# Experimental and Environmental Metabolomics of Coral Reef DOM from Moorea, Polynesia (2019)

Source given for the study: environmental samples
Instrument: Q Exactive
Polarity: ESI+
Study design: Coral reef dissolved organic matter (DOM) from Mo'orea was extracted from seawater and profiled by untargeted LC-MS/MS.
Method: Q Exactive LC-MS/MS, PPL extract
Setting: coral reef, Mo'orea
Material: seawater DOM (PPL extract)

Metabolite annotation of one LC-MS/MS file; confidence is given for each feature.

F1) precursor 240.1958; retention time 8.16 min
240.1958 (100) (C14H26NO2+ precursor) | 222.1852 (17) (C14H24NO+) | 212.2008 (8) (C13H26NO+) | 195.1743 (10) (C13H23O+) | 194.1903 (66) (C13H24N+) | 177.1637 (24) (C13H21+) | 152.1434 (9) (C10H18N+) | 138.1277 (16) (C9H16N+) | 135.1167 (14) (C10H15+) | 124.1121 (10) (C8H14N+) | 121.1011 (26) | 109.1011 (13) (C8H13+) | 107.0855 (14) (C8H11+) | 97.1012 (16) (C7H13+) | 95.0855 (41) (C7H11+) | 93.0699 (11) (C7H9+) | 83.0856 (14) (C6H11+) | 81.0700 (22) (C6H9+)
Interpretation: The ion is C14H26NO2+. (p = 1.00)

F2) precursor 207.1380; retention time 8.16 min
207.1380 (13) (C13H19O2+ precursor) | 189.1273 (100) (C13H17O+) | 179.1066 (3) | 174.1039 (2) | 171.1168 (22) (C13H15+) | 161.1322 (7) (C12H17+) | 161.0961 (63) (C11H13O+) | 160.0883 (6) | 156.0934 (6) | 149.0961 (4) (C10H13O+) | 147.1168 (2) | 147.0803 (2) | 145.1013 (1) | 143.0856 (8) (C11H11+) | 133.1012 (14) | 119.0855 (3) | 111.0440 (1) | 105.0699 (2)
Interpretation: The ion is C13H19O2+. (p = 1.00)

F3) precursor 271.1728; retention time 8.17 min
271.1722 (6) (C15H27O2S+ precursor) | 253.1617 (35) (C15H25OS+) | 203.1796 (13) (C15H23+) | 181.1046 (5) (C11H17S+) | 161.1326 (18) (C12H17+) | 149.1325 (6) (C11H17+) | 147.1169 (100) (C11H15+) | 135.1168 (3) | 133.1012 (7) | 121.1012 (6) | 119.0855 (6) (C9H11+) | 109.1012 (4) (C8H13+) | 107.0855 (5) (C8H11+) | 105.0698 (3) | 105.0370 (3) | 95.0855 (3) | 93.0699 (3) | 81.0700 (2)
Interpretation: The ion is C15H27O2S+. (p = 0.91)

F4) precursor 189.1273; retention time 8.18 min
189.1274 (100) (C13H17O+ precursor) | 171.1169 (41) (C13H15+) | 171.0804 (5) | 161.1324 (14) (C12H17+) | 161.0962 (79) (C11H13O+) | 160.0885 (13) (C11H12O+•) | 156.0937 (13) (C12H12+•) | 147.1169 (9) (C11H15+) | 147.0807 (6) (C10H11O+) | 145.1011 (9) (C11H13+) | 143.0856 (22) (C11H11+) | 133.1013 (33) | 131.0855 (7) (C10H11+) | 119.0856 (15) (C9H11+) | 105.0700 (12) (C8H9+) | 95.0854 (4) (C7H11+) | 91.0542 (4) (C7H7+) | 81.0701 (5) (C6H9+)
Interpretation: The ion is C13H17O+. (p = 1.00) Co-elutes with F2, which gives this ion as a fragment: possibly formed in the source.

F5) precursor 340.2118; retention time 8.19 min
323.1854 (50) (C18H27O5+) | 305.1747 (93) (C18H25O4+) | 153.0910 (59) (C9H13O2+) | 145.1011 (51) (C11H13+) | 143.0856 (76) (C11H11+) | 141.0546 (88) (C7H9O3+) | 131.0856 (74) (C10H11+) | 129.0698 (65) (C10H9+) | 119.0855 (55) (C9H11+) | 117.0699 (70) (C9H9+) | 107.0855 (58) (C8H11+) | 105.0699 (67) (C8H9+) | 95.0855 (57) (C7H11+) | 95.0491 (69) (C6H7O+) | 93.0700 (85) (C7H9+) | 91.0542 (100) (C7H7+) | 81.0700 (69) (C6H9+) | 79.0544 (56) (C6H7+)
Interpretation: The ion is C18H30NO5+. (p = 1.00)

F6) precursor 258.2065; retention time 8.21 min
240.1958 (100) (C14H26NO2+) | 223.1692 (4) | 222.1852 (11) (C14H24NO+) | 212.2009 (5) (C13H26NO+) | 195.1744 (5) (C13H23O+) | 194.1903 (28) (C13H24N+) | 187.1481 (4) | 177.1638 (12) (C13H21+) | 152.1433 (3) | 138.1277 (5) (C9H16N+) | 135.1168 (5) (C10H15+) | 121.1011 (10) | 109.1012 (5) (C8H13+) | 107.0855 (5) (C8H11+) | 97.1012 (5) (C7H13+) | 95.0855 (14) (C7H11+) | 83.0857 (5) (C6H11+) | 81.0700 (8) (C6H9+)
Interpretation: Likely formula C14H27NO3 ([M+H]+, ion C14H28NO3+). (p = 1.00).
Possible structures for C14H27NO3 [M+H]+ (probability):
14-amino-14-oxotetradecanoic acid, NC(=O)CCCCCCCCCCCCC(=O)O (in silico): 12%
14-amino-7-oxotetradecanoic acid, NCCCCCCCC(=O)CCCCCC(=O)O: 6%
something else: 82%

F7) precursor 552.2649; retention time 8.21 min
345.1546 (12) (C16H25O8+) | 259.1173 (29) (C12H19O6+) | 241.1063 (11) (C12H17O5+) | 191.0914 (13) (C8H15O5+) | 183.1017 (11) (C10H15O3+) | 173.0810 (21) (C8H13O4+) | 167.1069 (11) (C10H15O2+) | 165.0909 (9) (C10H13O2+) | 155.0703 (100) (C8H11O3+) | 153.0911 (9) (C9H13O2+) | 149.0965 (10) (C10H13O+) | 123.0805 (9) | 109.0649 (12) (C7H9O+) | 107.0857 (12) (C8H11+) | 99.0441 (15) (C5H7O2+) | 95.0492 (15) (C6H7O+) | 87.0441 (37) (C4H7O2+) | 85.0649 (11) (C5H9O+)
Interpretation: Likely formula C24H38O13 ([M+NH4]+, ion C24H42NO13+). (p = 0.96).
Possible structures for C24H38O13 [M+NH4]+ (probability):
CC(O)CC(=O)OC(C)CC(=O)OC(C)CC(=O)OC(C)CC(=O)OC(C)CC(=O)OC(C)CC(=O)O: 50%
something else: 50%

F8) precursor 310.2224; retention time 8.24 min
293.1977 (2) | 203.1275 (6) | 175.0967 (2) | 145.1223 (9) (C8H17O2+) | 131.1067 (6) (C7H15O2+) | 131.0703 (1) | 117.0910 (100) (C6H13O2+) | 103.0754 (10) (C5H11O2+) | 103.0390 (8) (C4H7O3+) | 101.0961 (1) | 89.0597 (23) (C4H9O2+) | 87.0441 (10) (C4H7O2+)
Interpretation: Likely formula C14H28O6 ([M+NH4]+, ion C14H32NO6+). (p = 0.94).
Possible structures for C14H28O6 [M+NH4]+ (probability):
CCCCOCCOCCOCC(=O)OCCOCC (in silico): 8%
ethyl 2-[2-[2-(2-butoxyethoxy)ethoxy]ethoxy]acetate, CCCCOCCOCCOCCOCC(=O)OCC: 5%
something else: 87%

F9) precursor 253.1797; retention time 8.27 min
235.1693 (41) (C15H23O2+) | 217.1588 (50) (C15H21O+) | 209.1536 (45) (C13H21O2+) | 199.1481 (56) (C15H19+) | 191.1431 (28) (C13H19O+) | 173.1326 (27) (C13H17+) | 159.1169 (58) (C12H15+) | 157.1013 (30) (C12H13+) | 143.0856 (23) | 133.1012 (28) | 121.1012 (27) | 119.0856 (36) (C9H11+) | 113.0597 (35) (C6H9O2+) | 107.0855 (84) (C8H11+) | 105.0699 (35) (C8H9+) | 95.0855 (42) (C7H11+) | 85.0649 (100) (C5H9O+) | 81.0700 (28) (C6H9+)
Interpretation: The ion is C15H25O3+. (p = 1.00)

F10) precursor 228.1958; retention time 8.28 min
228.1959 (13) (C13H26NO2+ precursor) | 211.1693 (9) (C13H23O2+) | 193.1587 (30) (C13H21O+) | 175.1482 (74) (C13H19+) | 151.1481 (12) (C11H19+) | 147.1168 (14) (C11H15+) | 137.0961 (10) | 133.1012 (25) | 119.0855 (21) (C9H11+) | 111.0804 (11) (C7H11O+) | 109.1012 (66) (C8H13+) | 107.0855 (8) (C8H11+) | 97.1012 (28) (C7H13+) | 97.0648 (10) (C6H9O+) | 95.0855 (100) (C7H11+) | 93.0699 (13) (C7H9+) | 83.0857 (36) (C6H11+) | 81.0700 (42) (C6H9+)
Interpretation: The ion is C13H26NO2+. (p = 1.00)

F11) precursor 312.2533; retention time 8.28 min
267.1956 (44) (C16H27O3+) | 249.1850 (100) (C16H25O2+) | 231.1745 (29) (C16H23O+) | 213.1639 (12) (C16H21+) | 207.1745 (13) (C14H23O+) | 203.1796 (12) (C15H23+) | 189.1639 (20) | 163.1481 (9) (C12H19+) | 161.0598 (37) | 158.1177 (40) (C8H16NO2+) | 154.1227 (9) (C9H16NO+) | 147.1169 (11) (C11H15+) | 140.1070 (76) | 133.1012 (10) | 133.0649 (26) (C9H9O+) | 119.0856 (11) (C9H11+) | 109.1012 (14) (C8H13+) | 95.0856 (20) (C7H11+)
Interpretation: The ion is C18H34NO3+. (p = 0.99)

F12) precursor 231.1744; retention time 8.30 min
231.1745 (100) (C16H23O+ precursor) | 214.0597 (35) | 213.1639 (23) (C16H21+) | 213.1274 (37) | 213.0915 (35) | 189.1274 (19) (C13H17O+) | 185.1324 (18) (C14H17+) | 173.1325 (40) (C13H17+) | 173.0963 (55) (C12H13O+) | 171.1170 (38) (C13H15+) | 157.1013 (20) (C12H13+) | 147.0805 (23) (C10H11O+) | 145.1011 (17) (C11H13+) | 143.0856 (18) (C11H11+) | 133.1012 (18) | 119.0856 (19) (C9H11+) | 95.0856 (20) (C7H11+) | 95.0492 (17) (C6H7O+)
Interpretation: The ion is C16H23O+. (p = 0.99) May be an in-source fragment of F11.

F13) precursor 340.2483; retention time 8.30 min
305.2108 (100) (C19H29O3+) | 287.2003 (70) (C19H27O2+) | 269.1898 (13) (C19H25O+) | 245.1899 (12) (C17H25O+) | 209.1170 (32) (C12H17O3+) | 181.1221 (12) (C11H17O2+) | 153.0909 (20) (C9H13O2+) | 143.0855 (13) (C11H11+) | 135.1167 (21) (C10H15+) | 133.1011 (11) | 123.1168 (20) (C9H15+) | 121.1011 (22) | 119.0855 (13) (C9H11+) | 107.0855 (24) (C8H11+) | 95.0855 (41) (C7H11+) | 95.0491 (17) (C6H7O+) | 93.0699 (16) (C7H9+) | 81.0700 (13) (C6H9+)
Interpretation: The ion is C19H34NO4+. (p = 1.00)

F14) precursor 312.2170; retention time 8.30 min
267.1956 (5) (C16H27O3+) | 249.1849 (11) (C16H25O2+) | 231.1745 (3) | 205.0858 (3) | 189.1637 (2) | 161.0597 (17) (C10H9O2+) | 158.1176 (55) (C8H16NO2+) | 140.1070 (100) (C8H14NO+) | 135.1016 (2) | 133.0648 (10) (C9H9O+) | 123.0804 (4) | 119.0855 (2) | 117.0910 (3) | 109.1012 (9) (C8H13+) | 105.0699 (2) | 97.1012 (7) (C7H13+) | 95.0855 (15) (C7H11+) | 81.0700 (2)
Interpretation: Likely formula C17H29NO4 ([M+H]+, ion C17H30NO4+). (p = 0.80)

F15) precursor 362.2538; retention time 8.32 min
200.1282 (8) (C10H18NO3+) | 183.1016 (91) (C10H15O3+) | 165.0911 (100) (C10H13O2+) | 163.1329 (77) (C8H19O3+) | 147.0805 (16) (C10H11O+) | 139.0754 (25) (C8H11O2+) | 137.0962 (25) (C9H13O+) | 123.0805 (16) | 119.0856 (11) (C9H11+) | 109.1013 (11) (C8H13+) | 109.0649 (15) (C7H9O+) | 107.0703 (26) (C4H11O3+) | 105.0699 (8) (C8H9+) | 97.0648 (13) (C6H9O+) | 95.0856 (13) (C7H11+) | 95.0492 (50) (C6H7O+) | 93.0699 (16) (C7H9+) | 89.0598 (20) (C4H9O2+)
Interpretation: Likely formula C18H32O6 ([M+NH4]+, ion C18H36NO6+). (p = 0.95)

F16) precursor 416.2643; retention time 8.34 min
227.1276 (7) (C12H19O4+) | 209.1173 (49) (C12H17O3+) | 191.1067 (20) (C12H15O2+) | 189.0580 (6) | 167.1067 (5) (C10H15O2+) | 153.0911 (8) (C9H13O2+) | 151.1115 (9) (C10H15O+) | 151.0755 (100) (C9H11O2+) | 149.0962 (10) (C10H13O+) | 149.0599 (4) (C9H9O2+) | 139.0754 (4) | 127.0753 (6) (C7H11O2+) | 123.0804 (4) | 111.0804 (4) | 109.0649 (26) (C7H9O+) | 107.0856 (5) (C8H11+) | 99.0441 (6) (C5H7O2+) | 95.0492 (4) (C6H7O+)
Interpretation: Likely formula C21H34O7 ([M+NH4]+, ion C21H38NO7+). (p = 0.97)

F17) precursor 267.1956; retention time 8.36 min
267.1957 (36) (C16H27O3+ precursor) | 249.1850 (100) (C16H25O2+) | 231.1745 (57) (C16H23O+) | 221.1900 (21) (C15H25O+) | 213.1638 (28) (C16H21+) | 207.1745 (30) (C14H23O+) | 203.1795 (35) (C15H23+) | 189.1638 (38) (C14H21+) | 177.1639 (15) (C13H21+) | 173.1326 (17) (C13H17+) | 163.1482 (32) (C12H19+) | 161.1326 (25) (C12H17+) | 147.1169 (38) (C11H15+) | 133.1012 (32) | 121.1012 (19) | 119.0856 (24) (C9H11+) | 107.0856 (23) (C8H11+) | 95.0856 (23) (C7H11+)
Interpretation: Level 3: related to the [M+H-H2O]+ ion of 12,15-dihydroxy-7-methyl-8-oxabicyclo[11.3.0]hexadeca-2,10-dien-9-one, CC1CCCC=CC2CC(O)CC2C(O)C=CC(=O)O1, with +H4 (+4.0313 Da). That gives C16H27O3+. The formula is firmer than the structure.

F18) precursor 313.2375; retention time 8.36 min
295.2269 (81) (C18H31O3+) | 277.2164 (56) (C18H29O2+) | 165.1275 (34) (C11H17O+) | 162.0632 (93) | 161.0599 (63) | 155.1068 (25) (C9H15O2+) | 147.1170 (25) (C11H15+) | 139.1118 (24) (C9H15O+) | 134.0682 (34) | 133.0649 (31) (C9H9O+) | 121.1013 (40) | 113.0962 (99) (C7H13O+) | 107.0856 (28) (C8H11+) | 105.0699 (25) (C8H9+) | 95.0856 (54) (C7H11+) | 93.0700 (28) (C7H9+) | 85.1013 (100) (C6H13+) | 81.0701 (35) (C6H9+)
Interpretation: The ion is C18H33O4+. (p = 0.97)

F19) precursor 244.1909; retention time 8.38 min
212.1645 (100) (C12H22NO2+) | 194.1539 (11) (C12H20NO+) | 184.1696 (5) (C11H22NO+) | 177.1273 (4) (C12H17O+) | 167.1431 (14) (C11H19O+) | 166.1591 (22) (C11H20N+) | 159.1169 (6) (C12H15+) | 149.1326 (29) (C11H17+) | 135.1168 (4) | 121.1012 (5) | 111.0804 (4) (C7H11O+) | 109.1012 (3) | 107.0856 (6) (C8H11+) | 97.0648 (4) | 95.0855 (5) (C7H11+) | 93.0699 (8) (C7H9+) | 83.0856 (8) (C6H11+) | 81.0700 (7) (C6H9+)
Interpretation: Likely formula C13H25NO3 ([M+H]+, ion C13H26NO3+). (p = 1.00)

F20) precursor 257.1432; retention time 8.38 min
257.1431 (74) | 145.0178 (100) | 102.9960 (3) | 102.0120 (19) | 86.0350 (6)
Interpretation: Likely formula C11H20N4OS ([M+H]+, ion C11H21N4OS+). (p = 0.99)

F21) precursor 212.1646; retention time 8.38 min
212.1647 (100) (C12H22NO2+ precursor) | 194.1534 (16) (C12H20NO+) | 184.1698 (14) (C11H22NO+) | 167.1430 (19) (C11H19O+) | 166.1591 (90) (C11H20N+) | 159.1171 (13) (C12H15+) | 150.0632 (24) | 149.1326 (60) (C11H17+) | 121.1014 (18) | 114.0916 (9) (C6H12NO+) | 111.0804 (13) (C7H11O+) | 107.0856 (24) (C8H11+) | 106.0369 (11) | 97.0648 (12) (C6H9O+) | 95.0856 (16) (C7H11+) | 93.0700 (27) (C7H9+) | 83.0857 (32) (C6H11+) | 81.0701 (28) (C6H9+)
Interpretation: The ion is C12H22NO2+. (p = 1.00)

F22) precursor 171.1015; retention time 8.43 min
153.0910 (100) (C9H13O2+) | 143.0859 (1) | 142.1466 (2) | 135.0805 (3) | 125.0962 (2) | 113.0596 (1) | 111.0805 (90) (C7H11O+) | 109.0649 (6) (C7H9O+) | 107.0856 (2) | 100.1121 (13) | 99.0441 (1) | 97.0649 (1) | 95.0492 (6) (C6H7O+) | 93.0699 (3) | 89.0710 (1) | 83.0857 (1) | 83.0492 (2) | 81.0700 (2)
Interpretation: The ion is C9H15O3+. (p = 1.00)

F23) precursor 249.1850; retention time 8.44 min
249.1850 (52) (C16H25O2+ precursor) | 231.1744 (100) (C16H23O+) | 231.1405 (12) | 213.1638 (13) (C16H21+) | 207.1744 (31) (C14H23O+) | 189.1638 (35) (C14H21+) | 189.1275 (16) (C13H17O+) | 175.1118 (15) (C12H15O+) | 173.1325 (36) (C13H17+) | 147.1169 (17) (C11H15+) | 147.0805 (15) (C10H11O+) | 133.1012 (23) | 121.1012 (13) | 119.0855 (23) (C9H11+) | 111.0804 (10) (C7H11O+) | 109.1012 (12) (C8H13+) | 107.0855 (11) (C8H11+) | 95.0856 (14) (C7H11+)
Interpretation: The ion is C16H25O2+. (p = 1.00)

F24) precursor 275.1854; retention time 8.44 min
257.2672 (4) | 199.1329 (32) (C11H19O3+) | 185.1173 (80) (C10H17O3+) | 167.1068 (32) | 155.1067 (6) (C9H15O2+) | 141.0911 (12) (C8H13O2+) | 137.0962 (9) (C9H13O+) | 127.1118 (5) (C8H15O+) | 123.0805 (21) | 107.0851 (4) | 105.0699 (6) (C8H9+) | 103.0754 (23) (C5H11O2+) | 103.0390 (19) (C4H7O3+) | 99.0441 (19) (C5H7O2+) | 95.0856 (100) (C7H11+) | 93.0700 (7) (C7H9+) | 81.0701 (7) (C6H9+) | 79.0544 (6) (C6H7+)
Interpretation: The ion is C14H27O5+. (p = 0.99)

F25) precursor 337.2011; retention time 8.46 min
337.1996 (45) (C19H29O5+ precursor) | 319.1908 (100) (C19H27O4+) | 301.1803 (49) (C19H25O3+) | 230.1471 (44) | 208.1051 (72) | 207.1016 (53) (C12H15O3+) | 153.0910 (42) (C9H13O2+) | 149.0963 (51) (C10H13O+) | 133.1014 (44) | 126.0995 (72) | 125.0962 (97) (C8H13O+) | 121.1012 (51) | 109.0649 (64) (C7H9O+) | 107.0856 (75) (C8H11+) | 99.0441 (58) (C5H7O2+) | 95.0856 (49) (C7H11+) | 95.0492 (94) (C6H7O+) | 93.0700 (53) (C7H9+)
Interpretation: The ion is C19H29O5+. (p = 0.99)

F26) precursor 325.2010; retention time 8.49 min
200.1359 (5) | 186.1206 (10) | 173.1176 (9) (C9H17O3+) | 155.1067 (8) (C9H15O2+) | 153.0911 (93) (C9H13O2+) | 137.0961 (100) (C9H13O+) | 135.0805 (30) (C9H11O+) | 125.0962 (8) (C8H13O+) | 123.0804 (7) | 119.0856 (6) (C9H11+) | 111.0805 (12) (C7H11O+) | 109.1012 (15) (C8H13+) | 109.0649 (6) (C7H9O+) | 107.0855 (7) (C8H11+) | 95.0856 (25) (C7H11+) | 95.0492 (7) (C6H7O+) | 93.0699 (54) (C7H9+) | 91.0542 (6) (C7H7+)
Interpretation: The ion is C18H29O5+. (p = 1.00)

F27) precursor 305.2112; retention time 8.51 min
287.2003 (100) (C19H27O2+) | 269.1898 (40) (C19H25O+) | 245.1899 (37) (C17H25O+) | 229.1588 (16) (C16H21O+) | 227.1795 (25) (C17H23+) | 217.1588 (19) (C15H21O+) | 213.1273 (13) | 185.1325 (14) (C14H17+) | 171.1168 (17) (C13H15+) | 161.0961 (29) (C11H13O+) | 145.1010 (13) (C11H13+) | 143.0856 (18) (C11H11+) | 133.1012 (15) | 119.0855 (24) (C9H11+) | 107.0855 (13) (C8H11+) | 95.0855 (16) (C7H11+) | 91.0309 (14) | 85.0649 (21) (C5H9O+)
Interpretation: The ion is C19H29O3+. (p = 1.00)

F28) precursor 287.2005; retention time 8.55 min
287.2009 (100) (C19H27O2+ precursor) | 269.1900 (18) (C19H25O+) | 269.1542 (18) | 227.1432 (22) (C16H19O+) | 171.1166 (15) (C13H15+) | 161.0961 (44) (C11H13O+) | 159.1169 (15) (C12H15+) | 145.1012 (16) (C11H13+) | 143.0855 (14) (C11H11+) | 133.1012 (21) | 119.0855 (22) (C9H11+) | 109.1011 (17) (C8H13+) | 107.0855 (24) (C8H11+) | 105.0699 (16) (C8H9+) | 95.0855 (39) (C7H11+) | 93.0699 (19) (C7H9+) | 85.0648 (18) (C5H9O+) | 81.0700 (20) (C6H9+)
Interpretation: The ion is C19H27O2+. (p = 1.00) Co-elutes with F27, which gives this ion as a fragment: possibly formed in the source.

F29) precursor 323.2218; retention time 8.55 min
305.2115 (24) (C19H29O3+) | 287.2004 (100) (C19H27O2+) | 269.1901 (28) (C19H25O+) | 209.1169 (38) (C12H17O3+) | 181.1223 (57) (C11H17O2+) | 179.1067 (44) (C11H15O2+) | 161.0962 (85) (C11H13O+) | 151.1119 (24) (C10H15O+) | 145.0648 (25) (C10H9O+) | 137.0962 (32) (C9H13O+) | 133.1012 (52) | 121.1012 (30) | 121.0648 (35) (C8H9O+) | 119.0855 (44) (C9H11+) | 109.1011 (23) (C8H13+) | 107.0855 (30) (C8H11+) | 95.0855 (36) (C7H11+) | 93.0699 (31) (C7H9+)
Interpretation: Likely formula C19H30O4 ([M+H]+, ion C19H31O4+). (p = 0.71)
